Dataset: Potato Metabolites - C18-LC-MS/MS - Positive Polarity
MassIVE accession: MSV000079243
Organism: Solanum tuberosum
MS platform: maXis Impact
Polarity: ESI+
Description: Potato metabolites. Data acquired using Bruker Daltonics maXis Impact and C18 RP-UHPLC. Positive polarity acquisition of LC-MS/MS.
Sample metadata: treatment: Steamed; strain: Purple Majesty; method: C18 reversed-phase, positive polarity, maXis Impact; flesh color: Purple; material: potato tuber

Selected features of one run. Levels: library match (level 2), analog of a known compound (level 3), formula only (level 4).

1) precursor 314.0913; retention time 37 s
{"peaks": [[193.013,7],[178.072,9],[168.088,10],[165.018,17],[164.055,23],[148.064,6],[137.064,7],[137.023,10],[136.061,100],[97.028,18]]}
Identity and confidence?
[M+H]+ of C11H15N5O4S. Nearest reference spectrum 5'-Deoxy-5'-(methylsulfinyl)adenosine, CS(=O)CC1OC(n2cnc3c(N)ncnc32)C(O)C1O; the fit is partial, so an isomer is as likely.
Peak formulas, by exact mass: m/z 97.028 C5H5O2+; m/z 164.055 C6H6N5O+; m/z 178.072 C7H8N5O+

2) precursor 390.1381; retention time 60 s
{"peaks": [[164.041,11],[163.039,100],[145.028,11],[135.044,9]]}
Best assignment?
C16H24NO10+; most likely C16H20O10 as [M+NH4]+. No structure assigned. Confidence 0.91.
Peak formulas, by exact mass: m/z 135.044 C8H7O2+; m/z 145.028 C9H5O2+; m/z 163.039 C9H7O3+

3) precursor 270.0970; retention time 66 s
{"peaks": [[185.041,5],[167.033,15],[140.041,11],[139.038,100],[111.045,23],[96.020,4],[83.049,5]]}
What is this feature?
The ion is C12H16NO6+. Confidence 0.99.
Peak formulas, by exact mass: m/z 83.049 C5H7O+; m/z 111.045 C6H7O2+; m/z 139.038 C7H7O3+; m/z 167.033 C8H7O4+

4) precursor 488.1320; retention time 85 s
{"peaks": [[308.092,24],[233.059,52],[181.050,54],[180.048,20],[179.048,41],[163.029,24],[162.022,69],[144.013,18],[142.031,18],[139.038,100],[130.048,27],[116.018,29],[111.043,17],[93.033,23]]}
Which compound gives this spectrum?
C19H26N3O10S+; most likely C19H25N3O10S as [M+H]+. No structure assigned. Confidence 0.97.
Peak formulas, by exact mass: m/z 93.033 C6H5O+; m/z 111.043 C6H7O2+; m/z 130.048 C5H8NO3+; m/z 139.038 C7H7O3+; m/z 142.031 C6H8NOS+; m/z 144.013 CH6NO7+; m/z 162.022 C5H8NO3S+; m/z 180.048 C9H10NOS+; m/z 181.050 C9H9O4+
Possible structures for C19H25N3O10S [M+H]+ (probability): NC(CCC(=O)NC(CSC(CC(=O)O)c1ccc(O)c(O)c1)C(=O)NCC(=O)O)C(=O)O (in silico) (0.14); COc1cc(C(NC(CCC(=O)NC(CS)C(=O)NCC(=O)O)C(=O)O)C(=O)O)ccc1O (in silico) (0.03); other (0.83)

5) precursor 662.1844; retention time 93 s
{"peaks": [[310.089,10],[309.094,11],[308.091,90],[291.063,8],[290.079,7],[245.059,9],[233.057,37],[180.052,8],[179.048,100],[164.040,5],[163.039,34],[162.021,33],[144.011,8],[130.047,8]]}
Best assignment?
The ion is C26H36N3O15S+. Likely class: Carboxylic acids and derivatives. Confidence 0.92.
Peak formulas, by exact mass: m/z 144.011 C5H6NO2S+; m/z 162.021 C5H8NO3S+; m/z 163.039 C9H7O3+

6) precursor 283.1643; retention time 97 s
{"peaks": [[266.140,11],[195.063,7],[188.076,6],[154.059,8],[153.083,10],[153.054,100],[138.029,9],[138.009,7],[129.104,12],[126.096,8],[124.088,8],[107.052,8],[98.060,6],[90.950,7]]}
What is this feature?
C14H23N2O4+; most likely C14H22N2O4 as [M+H]+. No structure assigned. Confidence 0.93.
Peak formulas, by exact mass: m/z 98.060 C5H8NO+; m/z 153.054 C8H9O3+; m/z 195.063 C10H11O4+

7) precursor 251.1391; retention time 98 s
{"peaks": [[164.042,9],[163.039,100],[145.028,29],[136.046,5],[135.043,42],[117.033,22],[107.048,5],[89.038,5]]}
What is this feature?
[M+H]+ of Caffeoyl putrescin (C13H18N2O3); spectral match. c1c(C=CC(=O)NCCCCN)ccc(O)c1O.
Peak formulas, by exact mass: m/z 117.033 C8H5O+; m/z 135.043 C8H7O2+ (piece *C=Cc1ccc(O)c(O)c1); m/z 163.039 C9H7O3+ caffeoyl acylium

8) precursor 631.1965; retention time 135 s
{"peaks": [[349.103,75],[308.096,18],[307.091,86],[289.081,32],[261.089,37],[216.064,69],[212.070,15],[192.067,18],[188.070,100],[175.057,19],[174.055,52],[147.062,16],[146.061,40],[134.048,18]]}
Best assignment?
C26H35N2O16+; most likely C26H34N2O16 as [M+H]+. No structure assigned. Confidence 0.95.
Peak formulas, by exact mass: m/z 146.061 C9H8NO+; m/z 174.055 C10H8NO2+; m/z 188.070 C11H10NO2+; m/z 192.067 C13H8N2+•; m/z 212.070 C13H10NO2+; m/z 216.064 C12H10NO3+; m/z 261.089 C18H13O2+; m/z 289.081 C14H13N2O5+; m/z 307.091 C14H15N2O6+; m/z 349.103 C16H17N2O7+
Possible structures for C26H34N2O16 [M+H]+ (probability): O=C(O)CC(NC(=O)CC1C(=O)N(C2OC(CO)C(OC3OC(CO)C(O)C(O)C3O)C(O)C2O)c2ccccc21)C(=O)O (0.10); O=C(O)CC(NC(=O)Cc1cn(C2OC(CO)C(O)C(O)C2OC2OC(CO)C(O)C(O)C2O)c2cccc(O)c12)C(=O)O (in silico) (0.03); other (0.87)

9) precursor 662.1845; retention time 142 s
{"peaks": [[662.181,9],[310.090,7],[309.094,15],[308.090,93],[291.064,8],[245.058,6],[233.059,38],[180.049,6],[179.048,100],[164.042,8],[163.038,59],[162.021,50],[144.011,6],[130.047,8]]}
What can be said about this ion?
The ion is C26H36N3O15S+. Likely class: Carboxylic acids and derivatives. Confidence 0.92.
Peak formulas, by exact mass: m/z 144.011 C5H6NO2S+; m/z 162.021 C5H8NO3S+; m/z 163.038 C9H7O3+; m/z 662.181 C26H36N3O15S+ (precursor)

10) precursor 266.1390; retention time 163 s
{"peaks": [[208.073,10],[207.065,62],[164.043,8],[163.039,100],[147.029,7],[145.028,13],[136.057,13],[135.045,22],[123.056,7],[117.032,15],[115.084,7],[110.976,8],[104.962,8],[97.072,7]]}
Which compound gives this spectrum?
The ion is C14H20NO4+. Confidence 0.99.
Peak formulas, by exact mass: m/z 145.028 C9H5O2+; m/z 163.039 C9H7O3+; m/z 207.065 C11H11O4+; m/z 208.073 C11H12O4+•

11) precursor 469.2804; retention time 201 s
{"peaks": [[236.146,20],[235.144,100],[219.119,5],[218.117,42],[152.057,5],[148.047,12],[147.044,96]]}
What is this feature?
The ion is C26H37N4O4+. Likely class: Cinnamic acids and derivatives. Confidence 0.97.
Peak formulas, by exact mass: m/z 147.044 C9H7O2+; m/z 218.117 C13H16NO2+; m/z 235.144 C13H19N2O2+

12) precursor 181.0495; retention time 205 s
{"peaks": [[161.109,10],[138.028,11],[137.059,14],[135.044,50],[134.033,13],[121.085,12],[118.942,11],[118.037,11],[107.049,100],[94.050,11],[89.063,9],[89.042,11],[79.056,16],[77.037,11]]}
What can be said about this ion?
C9H9O4+; most likely C9H8O4 as [M+H]+. No structure assigned. Confidence 0.90.
Peak formulas, by exact mass: m/z 77.037 C6H5+; m/z 107.049 C7H7O+; m/z 135.044 C8H7O2+; m/z 137.059 C8H9O2+

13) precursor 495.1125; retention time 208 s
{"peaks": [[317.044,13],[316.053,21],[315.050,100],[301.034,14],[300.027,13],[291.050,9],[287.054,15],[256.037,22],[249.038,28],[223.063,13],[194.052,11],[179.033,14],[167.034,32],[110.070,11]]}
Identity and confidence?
The ion is C22H23O13+. Confidence 0.91.
Peak formulas, by exact mass: m/z 167.034 C8H7O4+; m/z 179.033 C9H7O4+; m/z 249.038 C12H9O6+; m/z 256.037 C14H8O5+•; m/z 287.054 C15H11O6+; m/z 291.050 C14H11O7+; m/z 300.027 C15H8O7+•; m/z 301.034 C15H9O7+; m/z 315.050 C16H11O7+

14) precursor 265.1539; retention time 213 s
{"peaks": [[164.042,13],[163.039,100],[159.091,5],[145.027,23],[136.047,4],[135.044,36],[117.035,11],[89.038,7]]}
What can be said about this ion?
C14H21N2O3+; most likely C14H20N2O3 as [M+H]+. No structure assigned. Likely class: Cinnamic acids and derivatives. Confidence 0.95.
Peak formulas, by exact mass: m/z 89.038 C7H5+; m/z 135.044 C8H7O2+; m/z 145.027 C9H5O2+; m/z 159.091 C10H11N2+; m/z 163.039 C9H7O3+
Possible structures for C14H20N2O3 [M+H]+ (probability): N-(5-aminopentyl)-3-(3,4-dihydroxyphenyl)prop-2-enamide, NCCCCCNC(=O)C=Cc1ccc(O)c(O)c1 (in silico) (0.21); other (0.79)

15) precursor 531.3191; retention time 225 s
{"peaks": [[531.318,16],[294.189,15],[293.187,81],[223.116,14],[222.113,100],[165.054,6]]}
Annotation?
The ion is C28H43N4O6+. Likely class: Phenols. Confidence 1.00.
Peak formulas, by exact mass: m/z 165.054 C9H9O3+; m/z 222.113 C12H16NO3+; m/z 293.187 C16H25N2O3+; m/z 531.318 C28H43N4O6+ (precursor)

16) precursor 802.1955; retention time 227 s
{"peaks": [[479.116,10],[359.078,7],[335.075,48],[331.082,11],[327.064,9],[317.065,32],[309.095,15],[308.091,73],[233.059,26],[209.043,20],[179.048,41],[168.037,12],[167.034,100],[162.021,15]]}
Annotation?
C32H40N3O19S+; most likely C32H39N3O19S as [M+H]+. No structure assigned. Confidence 0.94.
Peak formulas, by exact mass: m/z 162.021 C5H8NO3S+; m/z 167.034 C8H7O4+; m/z 209.043 C10H9O5+

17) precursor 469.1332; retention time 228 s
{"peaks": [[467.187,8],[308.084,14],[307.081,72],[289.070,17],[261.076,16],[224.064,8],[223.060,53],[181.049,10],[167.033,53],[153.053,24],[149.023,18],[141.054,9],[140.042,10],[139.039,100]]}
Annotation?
C21H25O12+; most likely C21H24O12 as [M+H]+. No structure assigned. Confidence 0.99.
Peak formulas, by exact mass: m/z 139.039 C7H7O3+; m/z 141.054 C7H9O3+; m/z 149.023 C8H5O3+; m/z 167.033 C8H7O4+; m/z 181.049 C9H9O4+; m/z 223.060 C11H11O5+; m/z 261.076 C14H13O5+; m/z 289.070 C15H13O6+; m/z 307.081 C15H15O7+

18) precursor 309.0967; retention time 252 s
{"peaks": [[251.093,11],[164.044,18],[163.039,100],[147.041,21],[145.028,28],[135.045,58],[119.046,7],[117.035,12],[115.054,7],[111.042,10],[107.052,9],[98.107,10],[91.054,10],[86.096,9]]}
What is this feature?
The ion is C15H17O7+. Confidence 0.92.
Peak formulas, by exact mass: m/z 91.054 C7H7+; m/z 115.054 C9H7+; m/z 135.045 C8H7O2+; m/z 145.028 C9H5O2+; m/z 163.039 C9H7O3+
Possible structures for C15H16O7 [M+H]+ (probability): O=C(C=Cc1ccc(O)c(O)c1)OC1CC(O)=CC(O)C1O (0.21); C=CC(=O)OCC(O)COC(=O)C=Cc1ccc(O)c(O)c1 (0.03); other (0.76)

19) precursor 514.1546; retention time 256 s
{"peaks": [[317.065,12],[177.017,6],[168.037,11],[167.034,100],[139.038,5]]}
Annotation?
C22H28NO13+; most likely C22H24O13 as [M+NH4]+. No structure assigned. Confidence 0.98.
Peak formulas, by exact mass: m/z 139.038 C7H7O3+; m/z 167.034 C8H7O4+; m/z 177.017 C9H5O4+; m/z 317.065 C16H13O7+

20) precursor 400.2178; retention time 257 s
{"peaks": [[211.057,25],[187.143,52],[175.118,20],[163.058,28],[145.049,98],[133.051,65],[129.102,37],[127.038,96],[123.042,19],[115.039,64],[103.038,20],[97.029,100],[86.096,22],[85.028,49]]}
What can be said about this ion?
The ion is C16H34NO10+. Confidence 0.99.
Peak formulas, by exact mass: m/z 85.028 C4H5O2+; m/z 97.029 C5H5O2+; m/z 103.038 C4H7O3+; m/z 115.039 C5H7O3+; m/z 127.038 C6H7O3+; m/z 145.049 C6H9O4+
